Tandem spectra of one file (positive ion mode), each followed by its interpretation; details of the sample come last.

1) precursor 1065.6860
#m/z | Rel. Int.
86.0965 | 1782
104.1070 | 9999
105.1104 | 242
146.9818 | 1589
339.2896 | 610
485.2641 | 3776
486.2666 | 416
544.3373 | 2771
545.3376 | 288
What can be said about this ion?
The ion is C52H104N2NaO14P2+. Likely class: Glycerophospholipids. (p = 0.99). Retention time: 6.3 min.
Peak assignments: m/z 86.0965 C5H12N+; m/z 104.1070 C5H14NO+; m/z 146.9818 C2H5NaO4P+

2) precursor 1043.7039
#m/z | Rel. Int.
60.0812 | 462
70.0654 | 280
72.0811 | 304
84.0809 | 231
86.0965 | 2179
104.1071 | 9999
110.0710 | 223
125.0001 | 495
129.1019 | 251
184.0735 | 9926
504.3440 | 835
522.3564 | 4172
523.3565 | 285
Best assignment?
The ion is C52H105N2O14P2+. Likely class: Glycerophospholipids. (p = 0.99). Retention time: 6.3 min.
Peak assignments: m/z 60.0812 C3H10N+; m/z 86.0965 C5H12N+; m/z 104.1071 C5H14NO+; m/z 125.0001 C2H6O4P+; m/z 184.0735 C5H15NO4P+; m/z 504.3440 C26H51NO6P+

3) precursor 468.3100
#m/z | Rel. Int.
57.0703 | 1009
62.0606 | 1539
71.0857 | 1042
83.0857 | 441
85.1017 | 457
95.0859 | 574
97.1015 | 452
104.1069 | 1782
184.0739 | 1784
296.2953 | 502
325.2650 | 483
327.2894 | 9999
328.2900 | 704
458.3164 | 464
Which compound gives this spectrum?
The ion is C22H47NO7P+. Likely class: Glycerophospholipids. (p = 1.00). Retention time: 6.4 min.
Peak assignments: m/z 57.0703 C4H9+; m/z 62.0606 C2H8NO+; m/z 71.0857 C5H11+; m/z 83.0857 C6H11+; m/z 85.1017 C6H13+; m/z 95.0859 C7H11+; m/z 97.1015 C7H13+; m/z 104.1069 C5H14NO+; m/z 184.0739 C5H15NO4P+; m/z 296.2953 C19H38NO+; m/z 327.2894 C20H39O3+

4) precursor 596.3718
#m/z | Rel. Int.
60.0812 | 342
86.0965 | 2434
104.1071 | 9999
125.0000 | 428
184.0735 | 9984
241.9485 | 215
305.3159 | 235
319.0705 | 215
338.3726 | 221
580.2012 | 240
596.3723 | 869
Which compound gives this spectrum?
lysophosphatidylcholine; LPC 24:6; C32H54NO7P; [M+H]+. Double-bond position and branching are not determined. Retention time: 6.4 min.
Peak assignments: m/z 86.0965 C5H12N+; m/z 104.1071 C5H14NO+; m/z 125.0000 C2H6O4P+; m/z 184.0735 C5H15NO4P+; m/z 596.3723 C32H55NO7P+ (precursor)

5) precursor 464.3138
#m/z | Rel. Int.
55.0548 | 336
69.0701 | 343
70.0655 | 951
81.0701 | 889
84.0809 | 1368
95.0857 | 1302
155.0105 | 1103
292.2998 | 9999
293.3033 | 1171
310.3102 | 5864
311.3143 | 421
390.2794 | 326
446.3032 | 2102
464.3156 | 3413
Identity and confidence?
Likely formula C23H46NO6P ([M+H]+, ion C23H47NO6P+). Likely class: Glycerophospholipids. (p = 0.97). Retention time: 6.4 min.
Chance of each structure for C23H46NO6P [M+H]+: CCCCCC=CCC=CCCCCCCCCNCCOP(=O)(O)OCC(O)CO (in silico) 0.13; something else 0.87
Peak assignments: m/z 70.0655 C4H8N+; m/z 81.0701 C6H9+; m/z 84.0809 C5H10N+; m/z 95.0857 C7H11+; m/z 155.0105 C3H8O5P+; m/z 292.2998 C20H38N+; m/z 310.3102 C20H40NO+; m/z 446.3032 C23H45NO5P+ (H2O lost); m/z 464.3156 C23H47NO6P+ (precursor)

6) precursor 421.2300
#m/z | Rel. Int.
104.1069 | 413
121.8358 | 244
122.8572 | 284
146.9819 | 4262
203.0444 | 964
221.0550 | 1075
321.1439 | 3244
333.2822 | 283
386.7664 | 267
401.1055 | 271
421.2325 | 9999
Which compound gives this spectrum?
Likely formula C18H39O7P ([M+Na]+, ion C18H39NaO7P+). Likely class: Organic phosphoric acids and derivatives. (p = 0.99). Retention time: 6.5 min.
Chance of each structure for C18H39O7P [M+Na]+: Tri(butoxyethyl)phosphate, CCCCOCCOP(=O)(OCCOCCCC)OCCOCCCC 0.17; something else 0.83
Peak assignments: m/z 146.9819 C2H5NaO4P+; m/z 203.0444 C6H13NaO4P+; m/z 221.0550 C6H15NaO5P+; m/z 321.1439 C12H27NaO6P+; m/z 421.2325 C18H39NaO7P+ (precursor)

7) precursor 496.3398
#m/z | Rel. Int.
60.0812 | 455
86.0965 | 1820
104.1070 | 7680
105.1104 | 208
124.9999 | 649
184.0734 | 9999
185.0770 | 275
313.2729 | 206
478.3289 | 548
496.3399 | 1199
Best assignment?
lysophosphatidylcholine; LPC 16:0; C24H50NO7P; [M+H]+. Retention time: 6.5 min.
Peak assignments: m/z 60.0812 C3H10N+; m/z 86.0965 C5H12N+; m/z 104.1070 C5H14NO+; m/z 124.9999 C2H6O4P+; m/z 184.0734 C5H15NO4P+; m/z 478.3289 C24H49NO6P+ (H2O lost); m/z 496.3399 C24H51NO7P+ (precursor)

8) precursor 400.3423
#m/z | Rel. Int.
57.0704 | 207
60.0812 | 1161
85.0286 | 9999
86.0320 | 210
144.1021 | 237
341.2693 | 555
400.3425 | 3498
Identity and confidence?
The ion is C23H46NO4+. Likely class: Fatty Acyls. (p = 1.00). Retention time: 6.5 min.
Peak assignments: m/z 60.0812 C3H10N+; m/z 85.0286 C4H5O2+; m/z 341.2693 C20H37O4+ (C3H9N lost); m/z 400.3425 C23H46NO4+ (precursor)

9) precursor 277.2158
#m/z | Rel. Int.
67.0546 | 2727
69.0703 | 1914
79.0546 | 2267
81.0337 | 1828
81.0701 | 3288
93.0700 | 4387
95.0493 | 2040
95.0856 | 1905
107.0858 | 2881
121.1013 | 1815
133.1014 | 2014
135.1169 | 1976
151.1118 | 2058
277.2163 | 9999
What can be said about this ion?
The ion is C18H29O2+. (p = 1.00). Retention time: 6.5 min.
Peak assignments: m/z 67.0546 C5H7+; m/z 69.0703 C5H9+; m/z 79.0546 C6H7+; m/z 81.0337 C5H5O+; m/z 81.0701 C6H9+; m/z 93.0700 C7H9+; m/z 95.0493 C6H7O+; m/z 95.0856 C7H11+; m/z 107.0858 C8H11+; m/z 121.1013 C9H13+; m/z 133.1014 C10H13+; m/z 135.1169 C10H15+; m/z 151.1118 C10H15O+; m/z 277.2163 C18H29O2+ (precursor)

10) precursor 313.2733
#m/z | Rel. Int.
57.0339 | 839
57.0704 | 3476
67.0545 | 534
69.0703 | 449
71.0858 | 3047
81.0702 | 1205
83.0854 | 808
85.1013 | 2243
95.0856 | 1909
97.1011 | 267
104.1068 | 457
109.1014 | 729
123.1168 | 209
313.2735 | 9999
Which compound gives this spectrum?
The ion is C19H37O3+. Likely class: Glycerolipids. (p = 1.00). Retention time: 6.5 min.
Peak assignments: m/z 57.0339 C3H5O+; m/z 57.0704 C4H9+; m/z 67.0545 C5H7+; m/z 69.0703 C5H9+; m/z 71.0858 C5H11+; m/z 81.0702 C6H9+; m/z 83.0854 C6H11+; m/z 85.1013 C6H13+; m/z 95.0856 C7H11+; m/z 97.1011 C7H13+; m/z 109.1014 C8H13+; m/z 123.1168 C9H15+; m/z 313.2735 C19H37O3+ (precursor)

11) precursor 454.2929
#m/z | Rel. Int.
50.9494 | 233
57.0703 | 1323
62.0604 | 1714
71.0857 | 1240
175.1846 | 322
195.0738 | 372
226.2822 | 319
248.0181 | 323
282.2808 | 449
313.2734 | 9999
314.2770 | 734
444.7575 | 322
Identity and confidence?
Lipid: LPE 16:0 (C21H44NO7P, [M+H]+). Retention time: 6.5 min.
Peak assignments: m/z 57.0703 C4H9+; m/z 62.0604 C2H8NO+; m/z 71.0857 C5H11+; m/z 313.2734 C19H37O3+

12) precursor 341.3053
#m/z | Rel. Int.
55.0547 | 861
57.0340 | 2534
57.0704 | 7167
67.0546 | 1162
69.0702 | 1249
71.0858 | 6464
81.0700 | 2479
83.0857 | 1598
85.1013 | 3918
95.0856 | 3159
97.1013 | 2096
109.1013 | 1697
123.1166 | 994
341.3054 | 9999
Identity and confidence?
The ion is C21H41O3+. Likely class: Glycerolipids. May be an in-source fragment. (p = 1.00). Retention time: 6.6 min.
Peak assignments: m/z 55.0547 C4H7+; m/z 57.0340 C3H5O+; m/z 57.0704 C4H9+; m/z 67.0546 C5H7+; m/z 69.0702 C5H9+; m/z 71.0858 C5H11+; m/z 81.0700 C6H9+; m/z 83.0857 C6H11+; m/z 85.1013 C6H13+; m/z 95.0856 C7H11+; m/z 97.1013 C7H13+; m/z 109.1013 C8H13+; m/z 123.1166 C9H15+; m/z 341.3054 C21H41O3+ (precursor)

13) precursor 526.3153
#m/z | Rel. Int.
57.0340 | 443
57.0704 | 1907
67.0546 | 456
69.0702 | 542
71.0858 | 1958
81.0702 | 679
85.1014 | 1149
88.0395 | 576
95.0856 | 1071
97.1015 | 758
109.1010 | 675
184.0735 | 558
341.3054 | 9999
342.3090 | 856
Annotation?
The ion is C24H49NO9P+. Likely class: Glycerophospholipids. (p = 1.00). Retention time: 6.6 min.
Peak assignments: m/z 57.0340 C3H5O+; m/z 57.0704 C4H9+; m/z 67.0546 C5H7+; m/z 69.0702 C5H9+; m/z 71.0858 C5H11+; m/z 81.0702 C6H9+; m/z 85.1014 C6H13+; m/z 88.0395 C3H6NO2+; m/z 95.0856 C7H11+; m/z 97.1015 C7H13+; m/z 109.1010 C8H13+; m/z 184.0735 C5H15NO4P+; m/z 341.3054 C21H41O3+

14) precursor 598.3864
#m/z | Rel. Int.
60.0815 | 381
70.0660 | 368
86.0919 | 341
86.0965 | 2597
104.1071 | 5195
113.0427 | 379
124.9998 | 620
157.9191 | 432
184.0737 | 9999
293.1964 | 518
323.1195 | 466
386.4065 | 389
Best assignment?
LPC 24:5, C32H56NO7P, [M+H]+; lysophosphatidylcholine by its class-specific fragments. Double-bond position and branching are not determined. Retention time: 6.6 min.
Peak assignments: m/z 86.0965 C5H12N+; m/z 104.1071 C5H14NO+; m/z 124.9998 C2H6O4P+; m/z 184.0737 C5H15NO4P+

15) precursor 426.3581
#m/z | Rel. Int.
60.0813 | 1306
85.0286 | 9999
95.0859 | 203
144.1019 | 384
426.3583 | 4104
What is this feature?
[M+H]+ of CAR 18:1, C25H47NO4 (rule-based lipid annotation). Double-bond position and branching are not determined. Retention time: 6.6 min.
Peak assignments: m/z 60.0813 C3H10N+; m/z 85.0286 C4H5O2+; m/z 426.3583 C25H48NO4+ (precursor)

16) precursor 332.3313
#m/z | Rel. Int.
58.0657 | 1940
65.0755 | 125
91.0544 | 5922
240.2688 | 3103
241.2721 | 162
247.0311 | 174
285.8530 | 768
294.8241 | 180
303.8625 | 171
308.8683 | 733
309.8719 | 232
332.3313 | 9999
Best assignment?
Benzyl-dimethyl-tetradecylammonium, CCCCCCCCCCCCCC[N+](C)(C)Cc1ccccc1 or a close isomer (C23H42N, [M]+). Likely class: Benzene and substituted derivatives. (p = 0.95). Retention time: 6.6 min.
Chance of each structure for C23H42N [M]+: Benzyl-dimethyl-tetradecylammonium, CCCCCCCCCCCCCC[N+](C)(C)Cc1ccccc1 0.95; something else 0.05
Peak assignments: m/z 58.0657 C3H8N+; m/z 91.0544 C7H7+; m/z 240.2688 C16H34N+ (C7H8 lost); m/z 332.3313 C23H42N+ (precursor)

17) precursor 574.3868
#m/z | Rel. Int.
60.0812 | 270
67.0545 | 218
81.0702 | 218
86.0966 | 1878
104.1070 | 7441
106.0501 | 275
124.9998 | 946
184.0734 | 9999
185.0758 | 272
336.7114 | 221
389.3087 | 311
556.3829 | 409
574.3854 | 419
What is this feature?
LPC 22:3, C30H56NO7P, [M+H]+; lysophosphatidylcholine by its class-specific fragments. Retention time: 6.7 min.
Peak assignments: m/z 86.0966 C5H12N+; m/z 104.1070 C5H14NO+; m/z 124.9998 C2H6O4P+; m/z 184.0734 C5H15NO4P+; m/z 574.3854 C30H57NO7P+ (precursor)

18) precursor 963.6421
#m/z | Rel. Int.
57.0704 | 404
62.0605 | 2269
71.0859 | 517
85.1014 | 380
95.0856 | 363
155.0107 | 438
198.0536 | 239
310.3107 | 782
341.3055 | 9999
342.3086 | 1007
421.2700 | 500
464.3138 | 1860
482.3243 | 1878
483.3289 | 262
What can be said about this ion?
The ion is C46H97N2O14P2+. Likely class: Glycerophospholipids. (p = 0.96). Retention time: 6.7 min.
Peak assignments: m/z 57.0704 C4H9+; m/z 62.0605 C2H8NO+; m/z 71.0859 C5H11+; m/z 155.0107 C3H8O5P+; m/z 310.3107 C20H40NO+; m/z 341.3055 C21H41O3+; m/z 464.3138 C23H47NO6P+; m/z 482.3243 C23H49NO7P+

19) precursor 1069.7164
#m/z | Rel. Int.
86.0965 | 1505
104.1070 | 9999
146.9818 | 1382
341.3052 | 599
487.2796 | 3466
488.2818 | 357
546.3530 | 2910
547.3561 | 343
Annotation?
The ion is C52H108N2NaO14P2+. Likely class: Glycerophospholipids. (p = 0.99). Retention time: 6.8 min.
Peak assignments: m/z 86.0965 C5H12N+; m/z 104.1070 C5H14NO+; m/z 146.9818 C2H5NaO4P+

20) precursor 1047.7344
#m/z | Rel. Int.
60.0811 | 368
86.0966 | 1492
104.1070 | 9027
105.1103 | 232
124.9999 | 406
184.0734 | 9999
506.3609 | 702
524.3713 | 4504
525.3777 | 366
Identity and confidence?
The ion is C52H109N2O14P2+. Likely class: Glycerophospholipids. (p = 0.99). Retention time: 6.8 min.
Peak assignments: m/z 86.0966 C5H12N+; m/z 104.1070 C5H14NO+; m/z 124.9999 C2H6O4P+; m/z 184.0734 C5H15NO4P+; m/z 506.3609 C26H53NO6P+

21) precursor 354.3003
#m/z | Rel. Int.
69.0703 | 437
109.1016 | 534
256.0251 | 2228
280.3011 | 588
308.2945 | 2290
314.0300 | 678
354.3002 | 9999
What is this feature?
The ion is C21H40NO3+. (p = 0.98). Retention time: 6.8 min.
Peak assignments: m/z 69.0703 C5H9+; m/z 109.1016 C8H13+; m/z 280.3011 C19H38N+ (C2H2O3 lost); m/z 308.2945 C20H38NO+ (CH2O2 lost); m/z 354.3002 C21H40NO3+ (precursor)

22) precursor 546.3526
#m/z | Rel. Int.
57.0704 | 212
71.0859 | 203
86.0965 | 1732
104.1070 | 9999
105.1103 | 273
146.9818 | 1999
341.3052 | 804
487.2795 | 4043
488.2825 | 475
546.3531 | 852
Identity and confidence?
The ion is C26H54NNaO7P+. Likely class: Glycerophospholipids. (p = 1.00). Retention time: 6.8 min.
Peak assignments: m/z 86.0965 C5H12N+; m/z 104.1070 C5H14NO+; m/z 146.9818 C2H5NaO4P+; m/z 341.3052 C21H41O3+; m/z 487.2795 C23H45NaO7P+ (C3H9N lost); m/z 546.3531 C26H54NNaO7P+ (precursor)

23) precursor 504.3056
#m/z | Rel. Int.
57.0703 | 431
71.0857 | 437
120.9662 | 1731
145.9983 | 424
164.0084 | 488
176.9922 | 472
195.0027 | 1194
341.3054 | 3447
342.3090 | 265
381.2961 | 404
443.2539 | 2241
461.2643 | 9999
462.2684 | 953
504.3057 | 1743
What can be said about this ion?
LPE 18:0, C23H48NO7P, [M+Na]+ (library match). Branching and the place of the chain on the backbone are not determined. (lysophosphatidylethanolamine). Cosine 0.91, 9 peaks. Retention time: 6.8 min.
Peak assignments: m/z 145.9983 C2H6NNaO3P+; m/z 164.0084 C2H8NNaO4P+; m/z 176.9922 C3H7NaO5P+; m/z 195.0027 C3H9NaO6P+; m/z 341.3054 C21H41O3+; m/z 443.2539 C21H41NaO6P+ (C2H7NO lost); m/z 461.2643 C21H43NaO7P+ (C2H5N lost); m/z 504.3057 C23H48NNaO7P+ (precursor)

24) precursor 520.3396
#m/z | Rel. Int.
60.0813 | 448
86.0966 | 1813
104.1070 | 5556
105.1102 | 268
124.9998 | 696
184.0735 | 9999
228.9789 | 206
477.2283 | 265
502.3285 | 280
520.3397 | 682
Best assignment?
[M+H]+ of LPC 18:2, C26H50NO7P (rule-based lipid annotation). The chain is known only by its carbons and double bonds. Retention time: 6.8 min.
Peak assignments: m/z 60.0813 C3H10N+; m/z 86.0966 C5H12N+; m/z 104.1070 C5H14NO+; m/z 124.9998 C2H6O4P+; m/z 184.0735 C5H15NO4P+; m/z 520.3397 C26H51NO7P+ (precursor)

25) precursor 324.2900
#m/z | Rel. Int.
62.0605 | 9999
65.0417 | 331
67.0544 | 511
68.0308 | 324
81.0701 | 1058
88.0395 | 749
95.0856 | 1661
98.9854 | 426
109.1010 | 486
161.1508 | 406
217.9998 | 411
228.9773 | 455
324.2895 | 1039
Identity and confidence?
NAE 18:2, C20H37NO2, [M+H]+; N-acylethanolamine by its class-specific fragments. Retention time: 6.9 min.
Peak assignments: m/z 62.0605 C2H8NO+; m/z 67.0544 C5H7+; m/z 81.0701 C6H9+; m/z 88.0395 C3H6NO2+; m/z 95.0856 C7H11+; m/z 109.1010 C8H13+; m/z 324.2895 C20H38NO2+ (precursor)

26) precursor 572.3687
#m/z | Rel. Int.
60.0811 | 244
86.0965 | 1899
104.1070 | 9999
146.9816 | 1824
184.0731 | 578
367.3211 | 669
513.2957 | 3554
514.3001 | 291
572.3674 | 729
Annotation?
Likely formula C28H56NO7P ([M+Na]+, ion C28H56NNaO7P+). Likely class: Glycerophospholipids. (p = 0.99). Retention time: 6.9 min.
Peak assignments: m/z 86.0965 C5H12N+; m/z 104.1070 C5H14NO+; m/z 146.9816 C2H5NaO4P+; m/z 367.3211 C23H43O3+; m/z 513.2957 C25H47NaO7P+ (C3H9N lost); m/z 572.3674 C28H56NNaO7P+ (precursor)

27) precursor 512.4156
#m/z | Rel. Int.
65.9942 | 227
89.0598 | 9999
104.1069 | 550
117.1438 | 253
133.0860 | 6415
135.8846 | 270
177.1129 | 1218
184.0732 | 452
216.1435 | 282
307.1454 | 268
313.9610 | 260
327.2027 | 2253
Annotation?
Likely formula C26H54O8 ([M+NH4]+, ion C26H58NO8+). Likely class: Organooxygen compounds. (p = 0.96). Retention time: 6.9 min.
Chance of each structure for C26H54O8 [M+NH4]+: Dodecylheptaglycol, CCCCCCCCCCCCOCCOCCOCCOCCOCCOCCOCCO 0.30; CCCCCCCCCCC(C)OCCOCCOCCOCCOCCOCCOCCO (in silico) 0.05; something else 0.65
Peak assignments: m/z 89.0598 C4H9O2+; m/z 133.0860 C6H13O3+; m/z 177.1129 C8H17O4+; m/z 327.2027 C14H31O8+

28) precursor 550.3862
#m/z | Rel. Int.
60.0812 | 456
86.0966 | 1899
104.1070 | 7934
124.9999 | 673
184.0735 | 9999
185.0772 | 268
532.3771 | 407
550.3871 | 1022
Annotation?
Level 3: LPC 20:1 | C28H56NO7P | [M+H]+. The chain is known only by its carbons and double bonds. Retention time: 6.9 min.
Peak assignments: m/z 60.0812 C3H10N+; m/z 86.0966 C5H12N+; m/z 104.1070 C5H14NO+; m/z 124.9999 C2H6O4P+; m/z 184.0735 C5H15NO4P+; m/z 532.3771 C28H55NO6P+ (H2O lost); m/z 550.3871 C28H57NO7P+ (precursor)

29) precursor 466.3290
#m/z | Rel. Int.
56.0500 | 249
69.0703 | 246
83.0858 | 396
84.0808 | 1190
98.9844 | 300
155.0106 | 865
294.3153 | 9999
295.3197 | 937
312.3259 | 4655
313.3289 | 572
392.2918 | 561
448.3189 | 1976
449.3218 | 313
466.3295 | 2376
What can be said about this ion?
Likely formula C23H48NO6P ([M+H]+, ion C23H49NO6P+). Likely class: Glycerophospholipids. (p = 0.95). Retention time: 6.9 min.
Peak assignments: m/z 84.0808 C5H10N+; m/z 155.0106 C3H8O5P+; m/z 294.3153 C20H40N+; m/z 312.3259 C20H42NO+; m/z 392.2918 C20H43NO4P+ (C3H6O2 lost); m/z 448.3189 C23H47NO5P+ (H2O lost); m/z 466.3295 C23H49NO6P+ (precursor)

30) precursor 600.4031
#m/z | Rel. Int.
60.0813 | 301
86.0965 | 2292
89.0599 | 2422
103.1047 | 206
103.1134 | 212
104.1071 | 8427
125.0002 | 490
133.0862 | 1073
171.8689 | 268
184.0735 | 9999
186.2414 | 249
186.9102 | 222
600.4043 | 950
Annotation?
lysophosphatidylcholine; LPC 24:4; C32H58NO7P; [M+H]+. Double-bond position and branching are not determined. Retention time: 6.9 min.
Peak assignments: m/z 86.0965 C5H12N+; m/z 104.1071 C5H14NO+; m/z 125.0002 C2H6O4P+; m/z 184.0735 C5H15NO4P+; m/z 600.4043 C32H59NO7P+ (precursor)

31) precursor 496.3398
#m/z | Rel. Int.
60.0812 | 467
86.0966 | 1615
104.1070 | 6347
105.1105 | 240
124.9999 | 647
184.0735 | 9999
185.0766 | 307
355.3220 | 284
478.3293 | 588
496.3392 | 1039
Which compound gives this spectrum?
Level 3: LPC 16:0 | C24H50NO7P | [M+H]+. The spectrum gives chain length, not branching or attachment site. Retention time: 7.0 min.
Peak assignments: m/z 60.0812 C3H10N+; m/z 86.0966 C5H12N+; m/z 104.1070 C5H14NO+; m/z 124.9999 C2H6O4P+; m/z 184.0735 C5H15NO4P+; m/z 478.3293 C24H49NO6P+ (H2O lost); m/z 496.3392 C24H51NO7P+ (precursor)

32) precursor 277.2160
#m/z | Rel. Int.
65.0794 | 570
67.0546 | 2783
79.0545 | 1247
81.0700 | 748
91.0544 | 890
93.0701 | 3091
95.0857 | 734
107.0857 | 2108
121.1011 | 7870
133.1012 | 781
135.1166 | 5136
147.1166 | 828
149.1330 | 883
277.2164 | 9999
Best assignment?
The ion is C18H29O2+. Likely class: Fatty Acyls. (p = 1.00). Retention time: 7.0 min.
Peak assignments: m/z 67.0546 C5H7+; m/z 79.0545 C6H7+; m/z 81.0700 C6H9+; m/z 91.0544 C7H7+; m/z 93.0701 C7H9+; m/z 95.0857 C7H11+; m/z 107.0857 C8H11+; m/z 121.1011 C9H13+; m/z 133.1012 C10H13+; m/z 135.1166 C10H15+; m/z 147.1166 C11H15+; m/z 149.1330 C11H17+; m/z 277.2164 C18H29O2+ (precursor)

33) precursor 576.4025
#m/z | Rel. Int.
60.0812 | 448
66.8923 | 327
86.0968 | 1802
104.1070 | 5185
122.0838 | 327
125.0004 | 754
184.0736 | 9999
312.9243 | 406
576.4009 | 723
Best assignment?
[M+H]+ of LPC 22:2, C30H58NO7P (rule-based lipid annotation). Retention time: 7.1 min.
Peak assignments: m/z 60.0812 C3H10N+; m/z 86.0968 C5H12N+; m/z 104.1070 C5H14NO+; m/z 125.0004 C2H6O4P+; m/z 184.0736 C5H15NO4P+; m/z 576.4009 C30H59NO7P+ (precursor)

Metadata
Organism or sample type: Mus musculus
Mass spectrometer: Q Exactive
Preparation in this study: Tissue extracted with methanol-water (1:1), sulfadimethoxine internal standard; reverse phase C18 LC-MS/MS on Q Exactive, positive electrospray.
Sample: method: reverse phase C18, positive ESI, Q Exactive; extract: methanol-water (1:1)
Title: ABX 3D Mouse Plates 1-16
Tags: 3DMouse
